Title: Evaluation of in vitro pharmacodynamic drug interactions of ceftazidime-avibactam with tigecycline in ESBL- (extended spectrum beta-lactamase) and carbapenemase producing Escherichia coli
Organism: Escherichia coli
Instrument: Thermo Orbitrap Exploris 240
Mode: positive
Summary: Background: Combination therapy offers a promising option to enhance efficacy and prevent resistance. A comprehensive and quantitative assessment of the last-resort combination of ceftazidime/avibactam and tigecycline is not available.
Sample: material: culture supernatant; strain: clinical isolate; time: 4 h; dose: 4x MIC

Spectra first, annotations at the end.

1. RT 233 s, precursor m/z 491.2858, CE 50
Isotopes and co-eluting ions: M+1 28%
- 279.1337 | 16 <C14H19N2O4+>,
- 185.1650 | 4 <C10H21N2O+>,
- 86.0964 | 14 <C5H12N+>,
- 72.0806 | 11 <C4H10N+>,
- 70.0650 | 100 <C4H8N+>
2. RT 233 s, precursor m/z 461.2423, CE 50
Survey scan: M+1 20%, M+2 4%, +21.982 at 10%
- 229.1548 | 27 <C11H21N2O3+>,
- 157.0968 | 10 <C7H13N2O2+>,
- 74.0600 | 5 <C3H8NO+>,
- 70.0650 | 100 <C4H8N+>
3. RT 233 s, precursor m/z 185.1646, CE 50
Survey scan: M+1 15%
- 86.0963 | 100 <C5H12N+ loss of C5H9NO>,
- 72.0807 | 66 <C4H10N+>,
- 69.0698 | 13 <C5H9+>,
- 55.0541 | 12 <C4H7+>,
- 44.0494 | 8 <C2H6N+>
4. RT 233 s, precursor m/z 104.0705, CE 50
- 61.0105 | 7,
- 60.0807 | 100 <C3H10N+ loss of CO2>,
- 59.0728 | 4,
- 58.0650 | 11 <C3H8N+ loss of CH2O2>,
- 56.0493 | 14 <C3H6N+ loss of CH4O2>,
- 45.0334 | 35 <C2H5O+ loss of C2H5NO>
5. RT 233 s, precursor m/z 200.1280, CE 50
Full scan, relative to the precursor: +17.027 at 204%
- 200.1285 | 4 <precursor>,
- 84.0806 | 100 <C5H10N+>
6. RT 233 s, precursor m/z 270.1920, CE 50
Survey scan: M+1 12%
- 270.1922 | 43 <precursor>,
- 253.1656 | 10 <C12H21N4O2+ loss of NH3>,
- 211.1439 | 100 <C11H19N2O2+ loss of CH5N3>,
- 183.1490 | 49 <C10H19N2O+ loss of C2H5N3O>,
- 166.1224 | 11 <C10H16NO+>,
- 141.1019 | 7 <C7H13N2O+>,
- 138.1273 | 10 <C9H16N+>,
- 113.1072 | 6 <C6H13N2+>,
- 98.0599 | 48 <C5H8NO+>,
- 86.0963 | 13 <C5H12N+>,
- 85.0395 | 5 <C3H5N2O+>,
- 71.0489 | 5 <C4H7O+>,
- 70.0650 | 9 <C4H8N+>,
- 60.0555 | 5
7. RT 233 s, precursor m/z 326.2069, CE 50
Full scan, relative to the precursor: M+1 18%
- 229.1546 | 10 <C11H21N2O3+ loss of C5H7NO>,
- 183.1490 | 14 <C10H19N2O+>,
- 116.0704 | 6 <C5H10NO2+>,
- 86.0963 | 6 <C5H12N+>,
- 70.0650 | 100 <C4H8N+>
8. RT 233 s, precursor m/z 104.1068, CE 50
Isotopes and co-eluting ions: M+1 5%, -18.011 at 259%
- 104.1069 | 100 <precursor>,
- 61.0106 | 2,
- 60.0807 | 25 <C3H10N+ protonated trimethylamine>,
- 59.0729 | 1,
- 58.0649 | 2 <C3H8N+ dimethyliminium>,
- 56.0494 | 3,
- 45.0334 | 9 <C2H5O+ loss of C3H9N>
9. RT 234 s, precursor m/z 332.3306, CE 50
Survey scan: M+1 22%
- 332.3308 | 36 <precursor>,
- 240.2682 | 22 <C16H34N+ loss of C7H8>,
- 187.1442 | 8,
- 173.1283 | 9,
- 91.0541 | 100 <C7H7+>,
- 86.0963 | 25 <C5H12N+>,
- 74.0600 | 5,
- 58.0650 | 40 <C3H8N+>
10. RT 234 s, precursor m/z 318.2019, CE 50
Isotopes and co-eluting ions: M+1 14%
- 300.8533 | 6,
- 297.1935 | 6,
- 188.0712 | 7,
- 173.1286 | 41 <C8H17N2O2+>,
- 159.1129 | 57 <C7H15N2O2+>,
- 128.1068 | 9 <C7H14NO+>,
- 114.0917 | 14 <C6H12NO+>,
- 101.0706 | 6 <C4H9N2O+>,
- 87.0555 | 9 <C3H7N2O+>,
- 86.0963 | 39 <C5H12N+>,
- 74.0599 | 10 <C3H8NO+>,
- 72.0806 | 100 <C4H10N+>,
- 60.0443 | 32 <C2H6NO+>
11. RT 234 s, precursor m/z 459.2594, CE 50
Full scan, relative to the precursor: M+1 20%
- 360.1932 | 8,
- 263.1389 | 15 <C14H19N2O3+>,
- 169.1339 | 7 <C9H17N2O+>,
- 98.0598 | 8 <C5H8NO+>,
- 72.0808 | 13 <C4H10N+>,
- 70.0650 | 100 <C4H8N+>
12. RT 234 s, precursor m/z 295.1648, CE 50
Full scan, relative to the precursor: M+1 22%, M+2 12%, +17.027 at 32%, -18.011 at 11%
- 249.1708 | 5,
- 138.1027 | 12,
- 136.0755 | 100 <C8H10NO+>,
- 119.0491 | 23 <C8H7O+>,
- 112.1119 | 12,
- 110.0712 | 18,
- 95.0602 | 24,
- 91.0541 | 33 <C7H7+>,
- 86.0963 | 10 <C5H12N+>,
- 56.0494 | 7

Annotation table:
1 (491.2858): Likely formula C25H38N4O6 ([M+H]+, ion C25H39N4O6+). Class: Polypeptides.
Possible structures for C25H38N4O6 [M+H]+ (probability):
  7% CC(C)CC(NC(=O)C(N)C(C)C)C(=O)N1CCCC1C(=O)NC(Cc1ccc(O)cc1)C(=O)O (in silico)
  5% CCC(C)C(NC(=O)C(N)C(C)C)C(=O)N1CCCC1C(=O)NC(Cc1ccc(O)cc1)C(=O)O (in silico)
  88% something else
2 (461.2423): Ion formula C20H37N4O6S+; adduct and structure open. Estimated probability 1.00.
3 (185.1646): Ion formula C10H21N2O+; adduct and structure open. Class: Carboxylic acids and derivatives. Estimated probability 1.00.
4 (104.0705): Likely formula C4H9NO2 ([M+H]+, ion C4H10NO2+).
Possible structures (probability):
  10% 3-aminoisobutanoic acid, CC(CN)C(=O)O as [M+H]+
  6% carboxy(trimethyl)azanium, C[N+](C)(C)C(=O)O as [M]+
  4% gamma-Aminobutyric acid, NCCCC(=O)O as [M+H]+
  80% something else
5 (200.1280): Ion formula C10H18NO3+; adduct and structure open.
6 (270.1920): Likely formula C12H23N5O2 ([M+H]+, ion C12H24N5O2+). Class: Carboxylic acids and derivatives. Estimated probability 1.00.
Possible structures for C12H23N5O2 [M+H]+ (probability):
  44% cyclo(L-Leu-Arg), CC(C)CC1NC(=O)C(CCCNC(=N)N)NC1=O
  7% CCC(C)C1NC(=O)C(CCCNC(=N)N)NC1=O (in silico)
  49% something else
7 (326.2069): Likely formula C16H27N3O4 ([M+H]+, ion C16H28N3O4+). Estimated probability 0.99.
Possible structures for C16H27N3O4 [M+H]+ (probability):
  16% Pro-Ile-Pro, CCC(C)C(NC(=O)C1CCCN1)C(=O)N1CCCC1C(=O)O
  8% Ile-Pro-Pro, CCC(C)C(N)C(=O)N1CCCC1C(=O)N1CCCC1C(=O)O
  7% Pro-Leu-Pro, CC(C)CC(NC(=O)C1CCCN1)C(=O)N1CCCC1C(=O)O
  69% something else
8 (104.1068): [M]+ of Choline (C5H14NO); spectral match. C[N+](C)(C)CCO. Belongs to Organonitrogen compounds.
9 (332.3306): Ion formula C23H42N+; adduct and structure open. Class: Benzene and substituted derivatives. Estimated probability 1.00.
10 (318.2019): Likely formula C14H27N3O5 ([M+H]+, ion C14H28N3O5+). Class: Carboxylic acids and derivatives.
Possible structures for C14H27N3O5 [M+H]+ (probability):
  12% Ser-Val-Leu, CC(C)CC(NC(=O)C(NC(=O)C(N)CO)C(C)C)C(=O)O
  6% Ser-Leu-Val, CC(C)CC(NC(=O)C(N)CO)C(=O)NC(C(=O)O)C(C)C
  4% Ser-Val-Ile, CCC(C)C(NC(=O)C(NC(=O)C(N)CO)C(C)C)C(=O)O
  78% something else
11 (459.2594): Likely formula C24H34N4O5 ([M+H]+, ion C24H35N4O5+). Class: Polypeptides.
Possible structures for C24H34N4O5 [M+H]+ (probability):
  22% CC(C)C(N)C(=O)N1CCCC1C(=O)N1CCCC1C(=O)NC(Cc1ccccc1)C(=O)O (in silico)
  78% something else
12 (295.1648): C15H22N2O4, [M+H]+: H-Tyr-Ile-OH or an isomer (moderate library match). CCC(C)C(NC(=O)C(N)Cc1ccc(O)cc1)C(=O)O Could also be H-Tyr-Leu-OH (CC(C)CC(NC(=O)C(N)Cc1ccc(O)cc1)C(=O)O). Compound class: Carboxylic acids and derivatives.
